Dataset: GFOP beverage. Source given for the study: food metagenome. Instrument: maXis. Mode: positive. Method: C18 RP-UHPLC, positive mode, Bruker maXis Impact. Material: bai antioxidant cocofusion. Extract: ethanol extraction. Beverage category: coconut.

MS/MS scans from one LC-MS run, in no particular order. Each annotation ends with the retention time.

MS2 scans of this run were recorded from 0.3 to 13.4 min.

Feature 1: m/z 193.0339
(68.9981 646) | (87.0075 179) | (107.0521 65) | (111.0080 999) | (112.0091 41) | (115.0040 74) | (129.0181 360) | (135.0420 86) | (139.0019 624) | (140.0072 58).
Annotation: Level 2: Citric acid | C6H8O7 | [M+H]+ | O=C(O)CC(O)(CC(=O)O)C(=O)O Regioisomers cannot be ruled out by MS2. Retention 0.36 min.
Peak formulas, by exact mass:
  129.0181 C5H5O4+ (loss of CH2O2 + H2O)
  111.0080 C5H3O3+ (loss of CH6O4)
  87.0075 C3H3O3+ (loss of C3H6O4)

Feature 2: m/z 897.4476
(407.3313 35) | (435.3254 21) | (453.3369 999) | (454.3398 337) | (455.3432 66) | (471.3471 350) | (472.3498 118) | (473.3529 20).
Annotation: The ion is C45H69O18+. Retention 5.37 min.
Peak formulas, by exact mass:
  471.3471 C30H47O4+
  453.3369 C30H45O3+

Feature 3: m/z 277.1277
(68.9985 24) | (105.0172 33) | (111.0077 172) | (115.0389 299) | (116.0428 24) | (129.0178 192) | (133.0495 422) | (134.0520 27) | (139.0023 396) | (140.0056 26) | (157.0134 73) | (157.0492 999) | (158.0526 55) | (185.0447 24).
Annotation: Neutral formula C12H20O7 ([M+H]+); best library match Triethyl citrate, SMILES CCOC(=O)CC(O)(CC(=O)OCC)C(=O)OCC. Stereochemistry is not determined. Retention 4.76 min.
Peak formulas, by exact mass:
  157.0492 C7H9O4+ (loss of C5H12O3)
  133.0495 C5H9O4+ (loss of C7H12O3)
  129.0178 C5H5O4+ (loss of C7H16O3)
  115.0389 C5H7O3+ (loss of C7H14O4)
  111.0077 C5H3O3+ (loss of C7H18O4)
  105.0172 C3H5O4+ (loss of C9H16O3)

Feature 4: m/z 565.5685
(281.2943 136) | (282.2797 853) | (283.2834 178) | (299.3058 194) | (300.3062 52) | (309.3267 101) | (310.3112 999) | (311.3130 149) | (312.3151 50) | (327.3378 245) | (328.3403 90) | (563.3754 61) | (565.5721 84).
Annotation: Likely formula C36H72N2O2 ([M+H]+, ion C36H73N2O2+). Retention 13.06 min.
Peak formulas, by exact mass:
  565.5721 C36H73N2O2+ precursor
  327.3378 C20H43N2O+
  310.3112 C20H40NO+
  309.3267 C20H41N2+
  299.3058 C18H39N2O+
  282.2797 C18H36NO+
  281.2943 C18H37N2+
Possible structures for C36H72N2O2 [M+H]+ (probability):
  0.61 N-[2-(hexadecanoylamino)ethyl]octadecanamide, CCCCCCCCCCCCCCCCCC(=O)NCCNC(=O)CCCCCCCCCCCCCCC
  0.39 none of these

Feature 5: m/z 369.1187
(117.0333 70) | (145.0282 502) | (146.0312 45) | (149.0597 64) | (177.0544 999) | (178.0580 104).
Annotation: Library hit: 4-Feruloylquinic acid; C17H20O9; [M+H]+; COc1cc(C=CC(=O)OC2C(O)CC(O)(C(=O)O)CC2O)ccc1O. Ambiguous: 3-O-Feruloylquinic acid (COc1cc(C=CC(=O)OC2CC(O)(C(=O)O)CC(O)C2O)ccc1O) fits too. Retention 3.39 min.
Peak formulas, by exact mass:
  177.0544 C10H9O3+ (loss of C7H12O6)
  149.0597 C9H9O2+
  145.0282 C9H5O2+
  117.0333 C8H5O+

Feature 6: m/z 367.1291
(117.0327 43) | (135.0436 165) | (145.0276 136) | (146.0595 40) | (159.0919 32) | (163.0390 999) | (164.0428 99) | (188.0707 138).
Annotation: [M+H]+ of N-Caffeoyltryptophan (C20H18N2O5); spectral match. O=C(C=Cc1ccc(O)c(O)c1)NC(Cc1c[nH]c2ccccc12)C(=O)O. Retention 4.45 min.
Peak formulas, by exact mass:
  188.0707 C11H10NO2+ (*C(Cc1c[nH]c2ccccc12)C(=O)O)
  163.0390 C9H7O3+ caffeoyl acylium
  159.0919 C10H11N2+ tryptophan immonium
  146.0595 C9H8NO+
  145.0276 C9H5O2+
  135.0436 C8H7O2+ (*C=Cc1ccc(O)c(O)c1)
  117.0327 C8H5O+

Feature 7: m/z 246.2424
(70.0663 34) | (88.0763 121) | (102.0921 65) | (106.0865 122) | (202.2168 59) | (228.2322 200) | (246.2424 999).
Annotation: The ion is C14H32NO2+. Retention 5.03 min.
Peak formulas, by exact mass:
  246.2424 C14H32NO2+ precursor
  228.2322 C14H30NO+ (loss of H2O)
  202.2168 C12H28NO+ (loss of C2H4O)

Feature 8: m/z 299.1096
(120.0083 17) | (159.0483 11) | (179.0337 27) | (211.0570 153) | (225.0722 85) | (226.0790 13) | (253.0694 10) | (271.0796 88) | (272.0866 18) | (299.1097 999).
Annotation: C12H20O7, seen as [M+Na]+; assigned to Triethyl citrate, CCOC(=O)CC(O)(CC(=O)OCC)C(=O)OCC. Retention 4.76 min.
Peak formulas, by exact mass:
  299.1097 C12H20NaO7+ precursor
  271.0796 C10H16NaO7+ (loss of C2H4)
  253.0694 C10H14NaO6+ (loss of C2H6O)
  225.0722 C9H14NaO5+ (loss of C3H6O2)
  211.0570 C8H12NaO5+ (loss of C4H8O2)
  179.0337 C9H7O4+ (loss of C3H13NaO3)
Possible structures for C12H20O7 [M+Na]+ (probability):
  0.91 Triethyl citrate, CCOC(=O)CC(O)(CC(=O)OCC)C(=O)OCC
  0.09 none of these

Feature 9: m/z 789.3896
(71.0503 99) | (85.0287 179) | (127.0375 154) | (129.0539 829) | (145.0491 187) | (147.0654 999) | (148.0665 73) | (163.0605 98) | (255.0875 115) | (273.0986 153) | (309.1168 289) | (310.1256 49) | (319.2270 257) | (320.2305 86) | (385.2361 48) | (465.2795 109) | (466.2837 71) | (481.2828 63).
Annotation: Putatively Dulcoside a (C38H60O17, [M+H]+): C12(C)CCCC(C)(C(=O)OC3OC(CO)C(O)C(O)C3O)C1CCC13CC(=C)C(OC4OC(CO)C(O)C(O)C4OC4OC(C)C(O)C(O)C4O)(CCC12)C3 No standard was run, so an isomer is possible. Retention 4.93 min.
Peak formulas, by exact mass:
  319.2270 C20H31O3+
  309.1168 C12H21O9+
  255.0875 C12H15O6+
  163.0605 C6H11O5+
  147.0654 C6H11O4+
  145.0491 C6H9O4+
  129.0539 C6H9O3+
  85.0287 C4H5O2+
